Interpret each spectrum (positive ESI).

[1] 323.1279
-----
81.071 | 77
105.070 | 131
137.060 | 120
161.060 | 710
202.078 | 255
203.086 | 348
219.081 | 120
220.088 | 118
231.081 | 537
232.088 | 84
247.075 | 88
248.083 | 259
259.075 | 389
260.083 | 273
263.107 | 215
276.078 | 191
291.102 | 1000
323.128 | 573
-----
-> Composition C20H19O4+; not identified further. Energy setting: 27.5.
Peaks: m/z 81.071 C6H9+; m/z 105.070 C8H9+; m/z 137.060 C8H9O2+; m/z 161.060 C10H9O2+; m/z 202.078 C16H10+•; m/z 203.086 C16H11+; m/z 219.081 C16H11O+; m/z 220.088 C16H12O+•; m/z 231.081 C17H11O+ loss of C3H8O3; m/z 247.075 C17H11O2+ loss of C3H8O2; m/z 248.083 C17H12O2+•; m/z 259.075 C18H11O2+ loss of C2H8O2; m/z 260.083 C18H12O2+•; m/z 263.107 C18H15O2+ loss of C2H4O2; m/z 276.078 C18H12O3+•; m/z 291.102 C19H15O3+ loss of CH4O; m/z 323.128 C20H19O4+ (precursor)

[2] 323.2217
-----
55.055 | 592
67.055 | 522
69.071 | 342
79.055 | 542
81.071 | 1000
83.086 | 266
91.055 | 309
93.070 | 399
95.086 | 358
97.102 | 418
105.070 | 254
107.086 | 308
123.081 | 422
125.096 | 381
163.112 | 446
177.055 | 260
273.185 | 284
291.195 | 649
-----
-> Composition C19H31O4+; not identified further. Energy setting: 27.5.
Peaks: m/z 55.055 C4H7+; m/z 67.055 C5H7+; m/z 69.071 C5H9+; m/z 79.055 C6H7+; m/z 81.071 C6H9+; m/z 83.086 C6H11+; m/z 91.055 C7H7+; m/z 93.070 C7H9+; m/z 95.086 C7H11+; m/z 97.102 C7H13+; m/z 105.070 C8H9+; m/z 107.086 C8H11+; m/z 123.081 C8H11O+; m/z 125.096 C8H13O+; m/z 163.112 C11H15O+; m/z 177.055 C10H9O3+; m/z 273.185 C18H25O2+ loss of CH6O2; m/z 291.195 C18H27O3+ loss of CH4O

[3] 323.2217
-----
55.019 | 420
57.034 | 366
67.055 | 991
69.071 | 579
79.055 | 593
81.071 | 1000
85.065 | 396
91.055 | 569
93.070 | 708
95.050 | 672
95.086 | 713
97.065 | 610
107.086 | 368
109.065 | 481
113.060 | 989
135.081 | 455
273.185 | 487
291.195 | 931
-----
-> Composition C19H31O4+; not identified further. Energy setting: 27.5.
Peaks: m/z 55.019 C3H3O+; m/z 57.034 C3H5O+; m/z 67.055 C5H7+; m/z 69.071 C5H9+; m/z 79.055 C6H7+; m/z 81.071 C6H9+; m/z 85.065 C5H9O+; m/z 91.055 C7H7+; m/z 93.070 C7H9+; m/z 95.050 C6H7O+; m/z 95.086 C7H11+; m/z 97.065 C6H9O+; m/z 107.086 C8H11+; m/z 109.065 C7H9O+; m/z 113.060 C6H9O2+; m/z 135.081 C9H11O+; m/z 273.185 C18H25O2+ loss of CH6O2; m/z 291.195 C18H27O3+ loss of CH4O

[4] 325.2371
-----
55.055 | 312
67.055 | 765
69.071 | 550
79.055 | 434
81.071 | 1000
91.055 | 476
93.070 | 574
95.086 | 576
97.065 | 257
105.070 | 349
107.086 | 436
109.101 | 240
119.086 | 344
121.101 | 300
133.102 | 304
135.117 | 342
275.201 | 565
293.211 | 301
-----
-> Composition C19H33O4+; not identified further. Energy setting: 27.5.
Peaks: m/z 55.055 C4H7+; m/z 67.055 C5H7+; m/z 69.071 C5H9+; m/z 79.055 C6H7+; m/z 81.071 C6H9+; m/z 91.055 C7H7+; m/z 93.070 C7H9+; m/z 95.086 C7H11+; m/z 97.065 C6H9O+; m/z 105.070 C8H9+; m/z 107.086 C8H11+; m/z 109.101 C8H13+; m/z 119.086 C9H11+; m/z 121.101 C9H13+; m/z 133.102 C10H13+; m/z 135.117 C10H15+; m/z 275.201 C18H27O2+ loss of CH6O2; m/z 293.211 C18H29O3+ loss of CH4O

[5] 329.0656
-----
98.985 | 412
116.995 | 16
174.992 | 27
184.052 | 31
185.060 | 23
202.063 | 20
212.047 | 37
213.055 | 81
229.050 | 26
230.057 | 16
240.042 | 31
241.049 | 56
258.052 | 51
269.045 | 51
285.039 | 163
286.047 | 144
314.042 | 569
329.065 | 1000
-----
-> C17H13O7+; most likely C17H12O7 as [M+H]+. No structure assigned. Energy setting: 27.5.
Peaks: m/z 185.060 C12H9O2+; m/z 213.055 C13H9O3+; m/z 229.050 C13H9O4+; m/z 241.049 C14H9O4+ loss of C3H4O3; m/z 269.045 C15H9O5+ loss of C2H4O2; m/z 285.039 C15H9O6+ loss of C2H4O; m/z 286.047 C15H10O6+•; m/z 314.042 C16H10O7+•; m/z 329.065 C17H13O7+ (precursor)

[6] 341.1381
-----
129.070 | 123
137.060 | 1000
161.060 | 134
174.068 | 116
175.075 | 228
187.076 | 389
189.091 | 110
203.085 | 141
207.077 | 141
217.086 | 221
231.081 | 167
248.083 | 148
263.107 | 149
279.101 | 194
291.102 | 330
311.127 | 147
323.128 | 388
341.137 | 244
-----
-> Composition C20H21O5+; not identified further. Energy setting: 27.5.
Peaks: m/z 129.070 C10H9+; m/z 137.060 C8H9O2+; m/z 161.060 C10H9O2+; m/z 174.068 C11H10O2+•; m/z 175.075 C11H11O2+; m/z 187.076 C12H11O2+; m/z 189.091 C12H13O2+; m/z 203.085 C16H11+; m/z 217.086 C13H13O3+; m/z 231.081 C17H11O+; m/z 248.083 C17H12O2+•; m/z 263.107 C18H15O2+ loss of C2H6O3; m/z 279.101 C18H15O3+ loss of C2H6O2; m/z 291.102 C19H15O3+ loss of CH6O2; m/z 311.127 C19H19O4+ loss of CH2O; m/z 323.128 C20H19O4+ loss of H2O; m/z 341.137 C20H21O5+ (precursor)

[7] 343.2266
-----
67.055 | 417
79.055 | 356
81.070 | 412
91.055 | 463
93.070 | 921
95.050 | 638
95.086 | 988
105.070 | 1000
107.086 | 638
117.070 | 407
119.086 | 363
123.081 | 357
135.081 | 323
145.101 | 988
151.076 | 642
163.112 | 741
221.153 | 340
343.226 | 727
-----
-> Composition C22H31O3+; not identified further. Energy setting: 27.5.
Peaks: m/z 67.055 C5H7+; m/z 79.055 C6H7+; m/z 81.070 C6H9+; m/z 91.055 C7H7+; m/z 93.070 C7H9+; m/z 95.050 C6H7O+; m/z 95.086 C7H11+; m/z 105.070 C8H9+; m/z 107.086 C8H11+; m/z 117.070 C9H9+; m/z 119.086 C9H11+; m/z 123.081 C8H11O+; m/z 135.081 C9H11O+; m/z 145.101 C11H13+; m/z 151.076 C9H11O2+; m/z 163.112 C11H15O+; m/z 221.153 C14H21O2+; m/z 343.226 C22H31O3+ (precursor)

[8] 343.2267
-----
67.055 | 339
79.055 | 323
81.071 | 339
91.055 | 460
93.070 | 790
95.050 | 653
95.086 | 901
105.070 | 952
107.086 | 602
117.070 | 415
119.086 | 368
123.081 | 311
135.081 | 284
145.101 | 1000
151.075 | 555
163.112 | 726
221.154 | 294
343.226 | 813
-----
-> Composition C22H31O3+; not identified further. Energy setting: 27.5.
Peaks: m/z 67.055 C5H7+; m/z 79.055 C6H7+; m/z 81.071 C6H9+; m/z 91.055 C7H7+; m/z 93.070 C7H9+; m/z 95.050 C6H7O+; m/z 95.086 C7H11+; m/z 105.070 C8H9+; m/z 107.086 C8H11+; m/z 117.070 C9H9+; m/z 119.086 C9H11+; m/z 123.081 C8H11O+; m/z 135.081 C9H11O+; m/z 145.101 C11H13+; m/z 151.075 C9H11O2+; m/z 163.112 C11H15O+; m/z 221.154 C14H21O2+; m/z 343.226 C22H31O3+ (precursor)

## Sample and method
Source given for the study: Albizia julibrissin
MS platform: Q Exactive
Data set: Reference metabolome of Albizia julibrissin, several tissues, redundant spectra removed
